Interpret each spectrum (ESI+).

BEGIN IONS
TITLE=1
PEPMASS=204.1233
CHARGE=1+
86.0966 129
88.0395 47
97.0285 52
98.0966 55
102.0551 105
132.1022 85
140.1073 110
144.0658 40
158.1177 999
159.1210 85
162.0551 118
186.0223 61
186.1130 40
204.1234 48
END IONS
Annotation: The ion is C9H18NO4+. Retention time: 0.5 min.
Assigned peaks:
204.1234 = C9H18NO4+ (precursor)
158.1177 = C8H16NO2+ loss of CH2O2
144.0658 = C6H10NO3+ loss of C3H8O
140.1073 = C8H14NO+ loss of CH2O2 + H2O
132.1022 = C6H14NO2+ loss of C3H4O2
102.0551 = C4H8NO2+
98.0966 = C6H12N+
97.0285 = C5H5O2+
88.0395 = C3H6NO2+
86.0966 = C5H12N+

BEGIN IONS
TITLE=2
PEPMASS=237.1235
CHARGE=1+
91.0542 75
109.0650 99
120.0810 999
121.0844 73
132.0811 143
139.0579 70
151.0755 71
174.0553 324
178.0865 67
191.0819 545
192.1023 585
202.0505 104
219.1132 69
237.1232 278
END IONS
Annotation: Likely formula C12H16N2O3 ([M+H]+, ion C12H17N2O3+). Retention time: 0.7 min.
Assigned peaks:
237.1232 = C12H17N2O3+ (precursor)
219.1132 = C12H15N2O2+ loss of H2O
192.1023 = C11H14NO2+ loss of CH3NO
191.0819 = C10H11N2O2+ loss of C2H6O
178.0865 = C10H12NO2+ loss of C2H5NO
174.0553 = C10H8NO2+ loss of C2H9NO
151.0755 = C9H11O2+ loss of C3H6N2O
132.0811 = C9H10N+
120.0810 = C8H10N+
109.0650 = C7H9O+
91.0542 = C7H7+

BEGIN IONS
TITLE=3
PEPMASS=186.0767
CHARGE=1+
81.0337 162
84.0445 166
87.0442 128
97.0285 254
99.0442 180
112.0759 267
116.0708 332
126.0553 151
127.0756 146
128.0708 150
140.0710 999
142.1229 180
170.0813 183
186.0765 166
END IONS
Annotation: Likely formula C8H11NO4 ([M+H]+, ion C8H12NO4+). Retention time: 0.4 min.
Assigned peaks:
186.0765 = C8H12NO4+ (precursor)
140.0710 = C7H10NO2+ loss of CH2O2
128.0708 = C6H10NO2+ loss of C2H2O2
127.0756 = C7H11O2+ loss of CHNO2
126.0553 = C6H8NO2+ loss of C2H4O2
116.0708 = C5H10NO2+ loss of C3H2O2
112.0759 = C6H10NO+ loss of C2H2O3
99.0442 = C5H7O2+ loss of C3H5NO2
97.0285 = C5H5O2+ loss of C3H7NO2
87.0442 = C4H7O2+ loss of C4H5NO2
84.0445 = C4H6NO+
81.0337 = C5H5O+
Candidates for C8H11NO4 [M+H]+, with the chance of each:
1-(2-oxopropanoyl)pyrrolidine-2-carboxylic acid, CC(=O)C(=O)N1CCCC1C(=O)O, p=0.21
other, p=0.79

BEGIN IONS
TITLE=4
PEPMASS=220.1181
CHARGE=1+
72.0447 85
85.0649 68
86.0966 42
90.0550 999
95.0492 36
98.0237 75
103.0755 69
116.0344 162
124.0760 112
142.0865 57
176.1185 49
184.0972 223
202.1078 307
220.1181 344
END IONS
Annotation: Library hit: pantothenic acid; C9H17NO5; [M+H]+; OC(=O)CCNC(=O)C(O)C(C)(C)CO. Retention time: 0.6 min.
Assigned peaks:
220.1181 = C9H18NO5+ (precursor)
202.1078 = C9H16NO4+ loss of H2O
184.0972 = C9H14NO3+ loss of 2 H2O
142.0865 = C7H12NO2+ loss of C2H6O3
124.0760 = C7H10NO+ loss of C2H8O4
116.0344 = C4H6NO3+ (*C(=O)NCCC(=O)O)
103.0755 = C5H11O2+ (*C(O)C(C)(C)CO)
98.0237 = C4H4NO2+
95.0492 = C6H7O+
90.0550 = C3H8NO2+
86.0966 = C5H12N+
85.0649 = C5H9O+
72.0447 = C3H6NO+

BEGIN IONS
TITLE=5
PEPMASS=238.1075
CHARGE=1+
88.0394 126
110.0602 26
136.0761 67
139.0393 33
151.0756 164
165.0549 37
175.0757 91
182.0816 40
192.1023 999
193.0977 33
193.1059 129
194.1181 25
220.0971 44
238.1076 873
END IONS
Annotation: Likely formula C12H15NO4 ([M+H]+, ion C12H16NO4+). Retention time: 0.5 min.
Assigned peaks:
238.1076 = C12H16NO4+ (precursor)
220.0971 = C12H14NO3+ loss of H2O
192.1023 = C11H14NO2+ loss of CH2O2
182.0816 = C9H12NO3+ loss of C3H4O
175.0757 = C11H11O2+ loss of CH5NO2
151.0756 = C9H11O2+ loss of C3H5NO2
136.0761 = C8H10NO+
88.0394 = C3H6NO2+
Candidates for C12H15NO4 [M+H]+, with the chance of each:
CC1(C)NC(C(=O)O)Cc2cc(O)c(O)cc21, p=0.05
CCC1NC(C(=O)O)Cc2cc(O)c(O)cc21, p=0.04
Salsoline-1-carboxylate, COc1cc2c(cc1O)CCNC2(C)C(=O)O, p=0.03
other, p=0.88

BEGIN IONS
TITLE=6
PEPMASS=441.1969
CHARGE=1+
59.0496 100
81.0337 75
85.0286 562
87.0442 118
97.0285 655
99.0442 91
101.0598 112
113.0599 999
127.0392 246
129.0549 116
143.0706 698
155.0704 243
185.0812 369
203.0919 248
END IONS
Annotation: The ion is C18H33O12+. Retention time: 0.4 min.
Assigned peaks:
203.0919 = C9H15O5+
185.0812 = C9H13O4+
155.0704 = C8H11O3+
143.0706 = C7H11O3+
129.0549 = C6H9O3+
127.0392 = C6H7O3+
113.0599 = C6H9O2+
101.0598 = C5H9O2+
99.0442 = C5H7O2+
97.0285 = C5H5O2+
87.0442 = C4H7O2+
85.0286 = C4H5O2+
81.0337 = C5H5O+
59.0496 = C3H7O+

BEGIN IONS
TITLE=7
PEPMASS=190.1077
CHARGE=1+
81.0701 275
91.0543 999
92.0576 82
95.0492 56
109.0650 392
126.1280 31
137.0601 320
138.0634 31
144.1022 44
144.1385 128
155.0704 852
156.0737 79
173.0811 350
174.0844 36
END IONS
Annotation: The ion is C8H16NO4+. Retention time: 0.5 min.
Assigned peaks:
173.0811 = C8H13O4+ loss of NH3
155.0704 = C8H11O3+ loss of H2O + NH3
137.0601 = C8H9O2+ loss of 2 H2O + NH3
109.0650 = C7H9O+ loss of CH7NO3
95.0492 = C6H7O+ loss of C2H9NO3
91.0543 = C7H7+ loss of CH9NO4
81.0701 = C6H9+

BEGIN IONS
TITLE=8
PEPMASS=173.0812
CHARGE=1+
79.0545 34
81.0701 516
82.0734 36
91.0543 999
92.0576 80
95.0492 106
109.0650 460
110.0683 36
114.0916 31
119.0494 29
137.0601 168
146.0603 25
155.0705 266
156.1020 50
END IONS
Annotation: The ion is C8H13O4+. Possibly an in-source product of scan 7. Retention time: 0.5 min.
Assigned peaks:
155.0705 = C8H11O3+ loss of H2O
137.0601 = C8H9O2+ loss of 2 H2O
109.0650 = C7H9O+ loss of CH2O2 + H2O
95.0492 = C6H7O+ loss of C2H6O3
91.0543 = C7H7+ loss of CH6O4
81.0701 = C6H9+ loss of C2H4O4

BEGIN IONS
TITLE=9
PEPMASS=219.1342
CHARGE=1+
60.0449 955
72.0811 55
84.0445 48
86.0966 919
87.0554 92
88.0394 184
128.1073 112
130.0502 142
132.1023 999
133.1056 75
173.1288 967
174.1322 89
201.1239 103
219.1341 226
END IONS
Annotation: Likely formula C9H18N2O4 ([M+H]+, ion C9H19N2O4+). Retention time: 0.5 min.
Assigned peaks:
219.1341 = C9H19N2O4+ (precursor)
201.1239 = C9H17N2O3+ loss of H2O
173.1288 = C8H17N2O2+ loss of CH2O2
132.1023 = C6H14NO2+ loss of C3H5NO2
130.0502 = C5H8NO3+ loss of C4H11NO
128.1073 = C7H14NO+ loss of C2H5NO3
88.0394 = C3H6NO2+
87.0554 = C3H7N2O+
86.0966 = C5H12N+
84.0445 = C4H6NO+
72.0811 = C4H10N+
60.0449 = C2H6NO+
Candidates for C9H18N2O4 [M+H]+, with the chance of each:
Ser-Ile, CCC(C)C(NC(=O)C(N)CO)C(=O)O, p=0.06
Serylleucine, CC(C)CC(NC(=O)C(N)CO)C(=O)O, p=0.05
other, p=0.89

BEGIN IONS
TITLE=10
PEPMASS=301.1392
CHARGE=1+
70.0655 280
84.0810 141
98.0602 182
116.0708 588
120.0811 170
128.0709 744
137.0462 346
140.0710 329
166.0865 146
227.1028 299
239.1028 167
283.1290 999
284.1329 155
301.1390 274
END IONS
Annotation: Likely formula C13H20N2O6 ([M+H]+, ion C13H21N2O6+). Retention time: 0.5 min.
Assigned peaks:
301.1390 = C13H21N2O6+ (precursor)
283.1290 = C13H19N2O5+ loss of H2O
239.1028 = C11H15N2O4+ loss of C2H6O2
227.1028 = C10H15N2O4+ loss of C3H6O2
166.0865 = C9H12NO2+
140.0710 = C7H10NO2+
128.0709 = C6H10NO2+
120.0811 = C8H10N+
116.0708 = C5H10NO2+
98.0602 = C5H8NO+
84.0810 = C5H10N+
70.0655 = C4H8N+

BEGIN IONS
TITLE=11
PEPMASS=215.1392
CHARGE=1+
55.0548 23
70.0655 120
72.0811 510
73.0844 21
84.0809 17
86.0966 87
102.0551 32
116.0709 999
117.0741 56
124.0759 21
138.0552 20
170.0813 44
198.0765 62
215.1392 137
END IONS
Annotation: Neutral formula C10H18N2O3 ([M+H]+); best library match Valylproline, SMILES CC(C)C(N)C(=O)N1CCCC1C(=O)O. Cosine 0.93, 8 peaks. Retention time: 0.6 min.
Assigned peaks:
215.1392 = C10H19N2O3+ (precursor)
170.0813 = C8H12NO3+ loss of C2H7N
116.0709 = C5H10NO2+ (*N1CCCC1C(=O)O)
86.0966 = C5H12N+
84.0809 = C5H10N+
72.0811 = C4H10N+ valine immonium
70.0655 = C4H8N+ pyrrolinium (proline/pyrrolidine immonium)
55.0548 = C4H7+

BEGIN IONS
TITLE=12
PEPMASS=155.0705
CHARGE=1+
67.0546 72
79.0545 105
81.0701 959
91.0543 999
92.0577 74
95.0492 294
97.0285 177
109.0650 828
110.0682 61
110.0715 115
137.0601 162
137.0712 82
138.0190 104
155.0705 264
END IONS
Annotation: The ion is C8H11O3+. Possibly an in-source product of scan 7. Retention time: 0.5 min.
Assigned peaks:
155.0705 = C8H11O3+ (precursor)
137.0601 = C8H9O2+ loss of H2O
109.0650 = C7H9O+ loss of CH2O2
97.0285 = C5H5O2+ loss of C3H6O
95.0492 = C6H7O+ loss of C2H4O2
91.0543 = C7H7+ loss of CH2O2 + H2O
81.0701 = C6H9+ loss of C2H2O3
79.0545 = C6H7+ loss of C2H4O3
67.0546 = C5H7+ loss of C3H4O3

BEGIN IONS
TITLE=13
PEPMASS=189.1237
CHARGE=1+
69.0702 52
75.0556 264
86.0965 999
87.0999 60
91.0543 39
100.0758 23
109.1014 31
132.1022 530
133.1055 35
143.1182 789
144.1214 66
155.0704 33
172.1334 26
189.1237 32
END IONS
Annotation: Likely formula C8H16N2O3 ([M+H]+, ion C8H17N2O3+). Retention time: 0.6 min.
Assigned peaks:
189.1237 = C8H17N2O3+ (precursor)
143.1182 = C7H15N2O+ loss of CH2O2
132.1022 = C6H14NO2+ loss of C2H3NO
86.0965 = C5H12N+
75.0556 = C2H7N2O+
69.0702 = C5H9+
Candidates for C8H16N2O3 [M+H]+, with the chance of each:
Gly-Ile, CCC(C)C(NC(=O)CN)C(=O)O, p=0.15
Gly-Leu, CC(C)CC(NC(=O)CN)C(=O)O, p=0.12
other, p=0.73

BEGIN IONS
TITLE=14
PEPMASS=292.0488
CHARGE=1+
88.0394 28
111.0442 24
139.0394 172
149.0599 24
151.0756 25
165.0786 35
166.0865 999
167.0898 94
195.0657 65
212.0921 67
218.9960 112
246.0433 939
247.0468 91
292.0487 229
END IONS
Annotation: The ion is C10H14NO7S+. Class: Carboxylic acids and derivatives. Retention time: 0.5 min.
Assigned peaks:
292.0487 = C10H14NO7S+ (precursor)
246.0433 = C9H12NO5S+ loss of CH2O2
218.9960 = C7H7O6S+ loss of C3H7NO
212.0921 = C10H14NO4+ loss of SO3
195.0657 = C10H11O4+ loss of H3NO3S
166.0865 = C9H12NO2+
139.0394 = C7H7O3+

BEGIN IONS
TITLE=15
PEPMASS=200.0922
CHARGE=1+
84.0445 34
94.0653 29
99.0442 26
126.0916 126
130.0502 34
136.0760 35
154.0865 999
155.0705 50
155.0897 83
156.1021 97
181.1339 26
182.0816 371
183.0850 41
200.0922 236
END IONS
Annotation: Ion formula probably C9H14NO4+. Retention time: 0.6 min.
Assigned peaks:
200.0922 = C9H14NO4+ (precursor)
182.0816 = C9H12NO3+ loss of H2O
156.1021 = C8H14NO2+ loss of CO2
155.0705 = C8H11O3+ loss of CH3NO
154.0865 = C8H12NO2+ loss of CH2O2
126.0916 = C7H12NO+ loss of C2H2O3

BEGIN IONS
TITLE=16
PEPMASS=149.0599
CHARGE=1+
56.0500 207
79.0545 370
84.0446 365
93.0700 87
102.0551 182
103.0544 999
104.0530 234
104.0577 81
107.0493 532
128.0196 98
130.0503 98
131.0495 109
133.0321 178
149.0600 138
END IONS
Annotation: Likely formula C9H8O2 ([M+H]+, ion C9H9O2+). Retention time: 0.5 min.
Assigned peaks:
149.0600 = C9H9O2+ (precursor)
131.0495 = C9H7O+ loss of H2O
107.0493 = C7H7O+ loss of C2H2O
103.0544 = C8H7+ loss of CH2O2
93.0700 = C7H9+ loss of C2O2
79.0545 = C6H7+ loss of C3H2O2

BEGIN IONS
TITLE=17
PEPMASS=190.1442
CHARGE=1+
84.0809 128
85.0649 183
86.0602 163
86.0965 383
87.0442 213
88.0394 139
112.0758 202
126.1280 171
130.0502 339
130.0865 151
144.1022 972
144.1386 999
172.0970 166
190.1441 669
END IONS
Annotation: Likely formula C9H19NO3 ([M+H]+, ion C9H20NO3+). Class: Carboxylic acids and derivatives. Retention time: 0.4 min.
Assigned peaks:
190.1441 = C9H20NO3+ (precursor)
144.1386 = C8H18NO+ loss of CH2O2
144.1022 = C7H14NO2+ loss of C2H6O
130.0865 = C6H12NO2+ loss of C3H8O
126.1280 = C8H16N+ loss of CH2O2 + H2O
112.0758 = C6H10NO+ loss of C3H10O2
88.0394 = C3H6NO2+
87.0442 = C4H7O2+
86.0965 = C5H12N+
86.0602 = C4H8NO+
85.0649 = C5H9O+
84.0809 = C5H10N+
Candidates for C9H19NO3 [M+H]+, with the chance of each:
CCC(C)C(NC(C)CO)C(=O)O, p=0.10
other, p=0.90

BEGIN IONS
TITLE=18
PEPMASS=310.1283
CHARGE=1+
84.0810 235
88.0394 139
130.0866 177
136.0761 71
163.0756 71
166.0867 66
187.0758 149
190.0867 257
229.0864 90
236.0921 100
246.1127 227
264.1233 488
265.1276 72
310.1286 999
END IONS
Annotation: The ion is C15H20NO6+. Retention time: 0.5 min.
Assigned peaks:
310.1286 = C15H20NO6+ (precursor)
264.1233 = C14H18NO4+ loss of CH2O2
246.1127 = C14H16NO3+ loss of CH2O2 + H2O
236.0921 = C12H14NO4+ loss of C3H6O2
229.0864 = C14H13O3+ loss of CH7NO3
190.0867 = C11H12NO2+
187.0758 = C12H11O2+
166.0867 = C9H12NO2+
163.0756 = C10H11O2+
136.0761 = C8H10NO+
130.0866 = C6H12NO2+
88.0394 = C3H6NO2+
84.0810 = C5H10N+

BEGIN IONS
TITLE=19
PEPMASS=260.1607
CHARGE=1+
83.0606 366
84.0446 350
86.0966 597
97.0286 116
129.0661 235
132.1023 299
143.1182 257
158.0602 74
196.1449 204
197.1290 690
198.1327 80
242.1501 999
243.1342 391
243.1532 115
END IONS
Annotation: Likely formula C11H21N3O4 ([M+H]+, ion C11H22N3O4+). Class: Carboxylic acids and derivatives. Retention time: 0.5 min.
Assigned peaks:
243.1342 = C11H19N2O4+ loss of NH3
242.1501 = C11H20N3O3+ loss of H2O
197.1290 = C10H17N2O2+ loss of CH5NO2
196.1449 = C10H18N3O+ loss of CH2O2 + H2O
143.1182 = C7H15N2O+
132.1023 = C6H14NO2+
129.0661 = C5H9N2O2+
97.0286 = C5H5O2+
86.0966 = C5H12N+
84.0446 = C4H6NO+
83.0606 = C4H7N2+
Candidates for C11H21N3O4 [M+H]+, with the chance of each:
Gln-Ile, CCC(C)C(NC(=O)C(N)CCC(N)=O)C(=O)O, p=0.10
Gln-Leu, CC(C)CC(NC(=O)C(N)CCC(N)=O)C(=O)O, p=0.06
other, p=0.84

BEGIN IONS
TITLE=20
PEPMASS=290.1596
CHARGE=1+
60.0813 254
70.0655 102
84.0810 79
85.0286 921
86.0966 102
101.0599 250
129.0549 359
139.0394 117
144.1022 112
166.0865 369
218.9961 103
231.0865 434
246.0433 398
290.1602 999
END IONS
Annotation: acylcarnitine; CAR 6:1;O2; C13H23NO6; [M+H]+. Retention time: 0.7 min.
Assigned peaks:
290.1602 = C13H24NO6+ (precursor)
231.0865 = C10H15O6+ loss of C3H9N
144.1022 = C7H14NO2+
139.0394 = C7H7O3+
129.0549 = C6H9O3+
101.0599 = C5H9O2+
86.0966 = C5H12N+
85.0286 = C4H5O2+
84.0810 = C5H10N+
70.0655 = C4H8N+
60.0813 = C3H10N+

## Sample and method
Organism or sample type: Homo sapiens
Mass spectrometer: Q Exactive
Study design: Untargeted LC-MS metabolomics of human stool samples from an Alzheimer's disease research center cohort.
Material: stool
Dataset: U19 Stanford ADRC Samples
MassIVE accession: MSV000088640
